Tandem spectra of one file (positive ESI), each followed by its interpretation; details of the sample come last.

dict(title="S1", precursor=399.2136, precursor_charge="1+", mz_array=np.array([81.070, 84.044, 95.085, 105.070, 107.085, 109.101, 119.085, 121.101, 123.044, 145.101, 147.116, 159.116, 170.044, 173.132, 187.147, 188.055, 193.047, 201.163, 229.156, 245.150, 246.154, 399.214]), intensity_array=np.array([4, 3, 4, 3, 4, 4, 3, 3, 3, 4, 3, 4, 4, 4, 3, 6, 37, 4, 20, 37, 3, 100]), annotation=["C6H9+", "", "C7H11+", "C8H9+", "C8H11+", "C8H13+", "C9H11+", "C9H13+", "C7H7O2+", "C11H13+", "C11H15+", "C12H15+", "", "C13H17+", "C14H19+", "", "C8H10NaO4+", "C15H21+ loss of C7H11NaO5", "C14H22NaO+ loss of C8H10O4", "C14H22NaO2+ loss of C8H10O3", "", "C22H32NaO5+ (precursor)"])
Annotation: Likely formula C22H32O5 ([M+Na]+, ion C22H32NaO5+). (p = 0.98). Elutes at 5.0 min.

dict(title="S2", precursor=438.2235, precursor_charge="1+", mz_array=np.array([69.070, 81.070, 95.085, 97.064, 107.085, 109.064, 121.064, 121.101, 127.075, 135.116, 177.090, 210.037, 269.187, 311.199, 394.197, 395.201, 401.194, 402.132, 419.203, 420.210, 421.279, 438.223]), intensity_array=np.array([1, 1, 1, 1, 1, 1, 1, 1, 1, 1, 1, 6, 1, 1, 23, 4, 1, 1, 1, 1, 1, 100]), annotation=["", "", "", "C6H9O+", "", "", "", "", "", "", "", "C7H9NNaO5+", "C17H26NaO+ loss of C7H7NO4", "", "C22H29NNaO4+ loss of C2H4O", "", "", "", "", "", "", "C24H33NNaO5+ (precursor)"])
Annotation: Likely formula C24H33NO5 ([M+Na]+, ion C24H33NNaO5+). (p = 0.92). Elutes at 5.0 min.

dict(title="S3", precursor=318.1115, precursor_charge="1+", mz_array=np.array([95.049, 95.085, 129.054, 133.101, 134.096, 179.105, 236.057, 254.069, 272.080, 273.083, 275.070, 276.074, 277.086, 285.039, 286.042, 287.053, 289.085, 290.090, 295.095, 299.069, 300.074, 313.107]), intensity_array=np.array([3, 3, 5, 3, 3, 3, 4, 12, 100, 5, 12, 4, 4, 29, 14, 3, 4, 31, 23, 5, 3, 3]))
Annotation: Unassigned. Elutes at 5.0 min.

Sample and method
Organism or sample type: Alternaria
Acquired on: Q Exactive
Study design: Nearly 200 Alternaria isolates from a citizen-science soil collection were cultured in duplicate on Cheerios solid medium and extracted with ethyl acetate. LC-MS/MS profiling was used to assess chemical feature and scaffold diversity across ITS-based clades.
Extract: ethyl acetate
Time: 3 weeks
Material: fungal culture extract
Method: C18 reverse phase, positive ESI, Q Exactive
Title: Chemical and Genetic Fungal Diversity
